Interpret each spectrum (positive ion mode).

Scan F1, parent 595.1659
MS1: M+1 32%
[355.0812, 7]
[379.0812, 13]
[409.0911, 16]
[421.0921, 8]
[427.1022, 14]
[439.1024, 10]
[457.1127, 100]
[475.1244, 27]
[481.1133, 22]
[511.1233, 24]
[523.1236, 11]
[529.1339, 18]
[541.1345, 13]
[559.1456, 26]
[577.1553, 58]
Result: The ion is C27H31O15+. Confidence 1.00. Elutes at 34.0 min. CE 35.
Assigned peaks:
- m/z 577.1553 C27H29O14+ (loss of H2O)
- m/z 559.1456 C27H27O13+ (loss of 2 H2O)
- m/z 541.1345 C27H25O12+ (loss of 3 H2O)
- m/z 529.1339 C26H25O12+ (loss of CH6O3)
- m/z 523.1236 C27H23O11+ (loss of H8O4)
- m/z 511.1233 C26H23O11+ (loss of CH8O4)
- m/z 481.1133 C25H21O10+
- m/z 475.1244 C23H23O11+
- m/z 457.1127 C23H21O10+
- m/z 427.1022 C22H19O9+
- m/z 355.0812 C19H15O7+

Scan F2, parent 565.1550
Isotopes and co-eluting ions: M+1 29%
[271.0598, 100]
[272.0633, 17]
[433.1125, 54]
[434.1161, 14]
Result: The ion is C26H29O14+. Confidence 1.00. Elutes at 45.2 min. CE 35.
Assigned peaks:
- m/z 433.1125 C21H21O10+
- m/z 271.0598 C15H11O5+

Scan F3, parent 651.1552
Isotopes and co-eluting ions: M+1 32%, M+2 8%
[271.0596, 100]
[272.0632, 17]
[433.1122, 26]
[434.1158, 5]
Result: Best ion formula, uncertain: C29H31O17+. Likely class: Flavonoids. Confidence 0.88. Elutes at 46.9 min. CE 35.
Assigned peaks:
- m/z 433.1122 C21H21O10+
- m/z 271.0596 C15H11O5+
Ranked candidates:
- Apigenin 7-O-(6''-malonyl-apiosyl-glucoside), O=C(O)CC(=O)OCC1OC(OCC2OC(Oc3cc(O)c4c(=O)cc(-c5ccc(O)cc5)oc4c3)C(O)C(O)C2O)C(O)C1O as [M+H]+, p=20%
- O=C(O)CC(=O)OCC1OC(Oc2cc3c(O)cc(O)cc3[o+]c2-c2ccc(O)cc2)C(OC2OCC(O)C(O)C2O)C(O)C1O as [M]+, p=5%
- Malonylapiin, O=C(O)CC(=O)OCC1OC(Oc2cc(O)c3c(=O)cc(-c4ccc(O)cc4)oc3c2)C(OC2OCC(O)(CO)C2O)C(O)C1O as [M+H]+, p=4%
- something else, p=71%

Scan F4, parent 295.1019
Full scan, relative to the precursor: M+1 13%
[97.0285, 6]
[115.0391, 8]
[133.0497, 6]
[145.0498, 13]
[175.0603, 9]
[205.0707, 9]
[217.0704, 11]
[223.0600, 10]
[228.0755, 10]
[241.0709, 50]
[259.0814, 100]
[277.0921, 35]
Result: The ion is C11H19O9+. Confidence 0.97. Elutes at 22.9 min. CE 35.
Assigned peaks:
- m/z 277.0921 C11H17O8+ (loss of H2O)
- m/z 259.0814 C11H15O7+ (loss of 2 H2O)
- m/z 241.0709 C11H13O6+ (loss of 3 H2O)
- m/z 223.0600 C11H11O5+ (loss of H8O4)
- m/z 217.0704 C9H13O6+ (loss of C2H6O3)
- m/z 205.0707 C8H13O6+ (loss of C3H6O3)
- m/z 175.0603 C7H11O5+
- m/z 145.0498 C6H9O4+
- m/z 133.0497 C5H9O4+
- m/z 115.0391 C5H7O3+
- m/z 97.0285 C5H5O2+

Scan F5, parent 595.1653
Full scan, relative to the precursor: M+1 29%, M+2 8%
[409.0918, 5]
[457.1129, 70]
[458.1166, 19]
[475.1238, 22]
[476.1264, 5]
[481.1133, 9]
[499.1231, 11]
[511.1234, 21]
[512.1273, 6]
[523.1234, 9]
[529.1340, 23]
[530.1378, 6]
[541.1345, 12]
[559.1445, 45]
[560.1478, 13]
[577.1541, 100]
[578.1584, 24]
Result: The ion is C27H31O15+. Confidence 1.00. Elutes at 36.8 min. CE 35.
Assigned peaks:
- m/z 577.1541 C27H29O14+ (loss of H2O)
- m/z 559.1445 C27H27O13+ (loss of 2 H2O)
- m/z 541.1345 C27H25O12+ (loss of 3 H2O)
- m/z 529.1340 C26H25O12+ (loss of CH6O3)
- m/z 523.1234 C27H23O11+ (loss of H8O4)
- m/z 511.1234 C26H23O11+ (loss of CH8O4)
- m/z 499.1231 C25H23O11+ (loss of C2H8O4)
- m/z 481.1133 C25H21O10+
- m/z 475.1238 C23H23O11+
- m/z 457.1129 C23H21O10+

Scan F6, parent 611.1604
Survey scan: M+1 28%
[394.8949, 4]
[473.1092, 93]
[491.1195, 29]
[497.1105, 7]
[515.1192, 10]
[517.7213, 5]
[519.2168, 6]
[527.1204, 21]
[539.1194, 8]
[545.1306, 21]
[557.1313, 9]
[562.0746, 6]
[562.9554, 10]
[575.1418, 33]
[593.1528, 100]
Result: The ion is C27H31O16+. Confidence 0.99. Elutes at 35.1 min. CE 35.
Assigned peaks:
- m/z 593.1528 C27H29O15+ (loss of H2O)
- m/z 575.1418 C27H27O14+ (loss of 2 H2O)
- m/z 557.1313 C27H25O13+ (loss of 3 H2O)
- m/z 545.1306 C26H25O13+ (loss of CH6O3)
- m/z 539.1194 C27H23O12+ (loss of H8O4)
- m/z 527.1204 C26H23O12+ (loss of CH8O4)
- m/z 515.1192 C25H23O12+ (loss of C2H8O4)
- m/z 491.1195 C23H23O12+
- m/z 473.1092 C23H21O11+

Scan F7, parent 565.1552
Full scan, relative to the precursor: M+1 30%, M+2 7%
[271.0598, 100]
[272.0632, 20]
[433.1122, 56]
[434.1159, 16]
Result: The ion is C26H29O14+. Confidence 1.00. Elutes at 46.0 min. CE 35.
Assigned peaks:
- m/z 433.1122 C21H21O10+
- m/z 271.0598 C15H11O5+

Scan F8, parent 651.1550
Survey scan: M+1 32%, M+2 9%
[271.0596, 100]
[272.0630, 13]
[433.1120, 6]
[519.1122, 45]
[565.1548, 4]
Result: Likely formula C29H30O17 ([M+H]+, ion C29H31O17+). Confidence 0.73. Elutes at 48.2 min. CE 35.
Assigned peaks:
- m/z 565.1548 C26H29O14+ (loss of C3H2O3)
- m/z 519.1122 C24H23O13+
- m/z 433.1120 C21H21O10+
- m/z 271.0596 C15H11O5+

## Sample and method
Listed for the study as a whole: Petroselinum crispum, blank sample
Acquired on: LTQ-FT (Thermo Fisher Scientific)
Sample metadata: treatment: cultivation shelf grown; tissue: shoot; cultivar: Paramount
Project: LC-MS analysis of parsley
